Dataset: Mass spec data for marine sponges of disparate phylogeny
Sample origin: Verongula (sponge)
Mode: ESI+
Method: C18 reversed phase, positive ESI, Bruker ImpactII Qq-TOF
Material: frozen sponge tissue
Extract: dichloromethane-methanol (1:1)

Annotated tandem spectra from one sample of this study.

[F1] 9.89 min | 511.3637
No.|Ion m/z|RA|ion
1|81.0704|9|C6H9+
2|95.0863|14|C7H11+
3|97.1015|10|C7H13+
4|109.1015|11|C8H13+
5|119.0854|19|C9H11+
6|123.1166|13|C9H15+
7|131.0856|8|C10H11+
8|133.0647|17|C9H9O+
9|143.0860|10|C11H11+
10|159.0806|28|C11H11O+
11|175.0753|8|C11H11O2+
12|184.0733|41|C9H12O4+•
13|207.1160|9|
14|391.3009|12|C28H39O+ (loss of CH12O6)
15|393.3152|75|C28H41O+ (loss of CH10O6)
16|394.3187|18|
17|395.2946|10|C27H39O2+ (loss of C2H12O5)
18|409.3095|42|C28H41O2+ (loss of CH10O5)
19|410.3139|10|
20|411.3251|19|C28H43O2+ (loss of CH8O5)
21|421.3101|32|C29H41O2+ (loss of H10O5)
22|422.3139|9|
23|439.3208|100|C29H43O3+ (loss of H8O4)
24|440.3239|29|
25|457.3307|85|C29H45O4+ (loss of 3 H2O)
26|458.3351|28|
27|475.3414|75|C29H47O5+ (loss of 2 H2O)
28|476.3456|19|
Formula C29H50O7 ([M+H]+), rings plus double bonds: 5. No structure assigned.

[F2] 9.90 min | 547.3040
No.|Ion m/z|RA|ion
1|104.1073|6|
2|184.0731|16|C9H12O4+•
3|285.1459|100|C16H22NaO3+
4|286.1494|17|
5|287.1597|6|
6|303.1566|14|C16H24NaO4+
Ion formula C32H44NaO6+; adduct and structure open.

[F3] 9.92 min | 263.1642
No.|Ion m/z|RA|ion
1|79.0544|4|C6H7+ (loss of C10H16O3)
2|81.0700|10|C6H9+ (loss of C10H14O3)
3|91.0545|9|C7H7+ (loss of C9H16O3)
4|93.0702|15|C7H9+ (loss of C9H14O3)
5|95.0855|5|C7H11+ (loss of C9H12O3)
6|105.0700|7|C8H9+ (loss of C8H14O3)
7|107.0854|8|C8H11+ (loss of C8H12O3)
8|109.0648|12|C7H9O+ (loss of C9H14O2)
9|111.0805|7|C7H11O+ (loss of C9H12O2)
10|119.0853|8|C9H11+ (loss of C7H12O3)
11|133.1008|5|C10H13+ (loss of C6H10O3)
12|137.0597|6|C8H9O2+ (loss of C8H14O)
13|139.0752|25|C8H11O2+ (loss of C8H12O)
14|143.0854|6|C11H11+ (loss of C5H12O3)
15|145.1009|6|C11H13+ (loss of C5H10O3)
16|157.1005|4|
17|159.1162|4|
18|161.1324|5|C12H17+ (loss of C4H6O3)
19|163.0751|5|C10H11O2+ (loss of C6H12O)
20|175.0748|5|C11H11O2+ (loss of C5H12O)
21|185.1321|7|C14H17+ (loss of C2H6O3)
22|187.1473|5|
23|203.1426|10|C14H19O+ (loss of C2H4O2)
24|213.1270|4|C15H17O+ (loss of CH6O2)
25|231.1373|100|C15H19O2+ (loss of CH4O)
26|232.1411|17|
27|245.1535|6|C16H21O2+ (loss of H2O)
28|263.1637|13|C16H23O3+ (precursor)
Ion formula C16H23O3+; adduct and structure open.

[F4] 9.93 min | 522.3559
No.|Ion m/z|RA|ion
1|86.0968|5|C5H12N+
2|93.0702|3|
3|111.0803|4|
4|124.9998|7|C2H6O4P+
5|139.0751|12|C8H11O2+
6|184.0730|100|C5H15NO4P+
7|185.0764|6|
8|185.1322|4|
9|203.1422|6|
10|231.1376|62|C15H19O2+
11|263.1636|94|C16H23O3+
12|264.1670|5|
13|339.2888|6|C21H39O3+ (loss of C5H14NO4P)
14|522.3550|28|C26H53NO7P+ (precursor)
[M+H]+ of LPC 18:1, C26H52NO7P (rule-based lipid annotation). Double-bond position and branching are not determined.

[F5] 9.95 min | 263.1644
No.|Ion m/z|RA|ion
1|79.0547|4|
2|81.0704|9|C6H9+ (loss of C10H14O3)
3|91.0546|8|C7H7+ (loss of C9H16O3)
4|93.0703|15|C7H9+ (loss of C9H14O3)
5|95.0494|4|
6|95.0860|4|C7H11+ (loss of C9H12O3)
7|105.0702|6|C8H9+ (loss of C8H14O3)
8|107.0858|6|C8H11+ (loss of C8H12O3)
9|109.0651|12|C7H9O+ (loss of C9H14O2)
10|111.0807|8|C7H11O+ (loss of C9H12O2)
11|119.0858|7|C9H11+ (loss of C7H12O3)
12|133.1013|4|C10H13+ (loss of C6H10O3)
13|137.0598|6|C8H9O2+ (loss of C8H14O)
14|139.0753|25|C8H11O2+ (loss of C8H12O)
15|143.0854|6|C11H11+ (loss of C5H12O3)
16|145.1012|5|C11H13+ (loss of C5H10O3)
17|157.1011|3|
18|161.1322|4|C12H17+ (loss of C4H6O3)
19|175.0752|3|
20|175.1482|3|
21|185.1324|7|C14H17+ (loss of C2H6O3)
22|187.1479|5|C14H19+ (loss of C2H4O3)
23|203.1429|9|C14H19O+ (loss of C2H4O2)
24|213.1273|4|
25|231.1377|100|C15H19O2+ (loss of CH4O)
26|232.1411|17|
27|245.1535|6|C16H21O2+ (loss of H2O)
28|263.1641|11|C16H23O3+ (precursor)
Ion formula C16H23O3+; adduct and structure open.
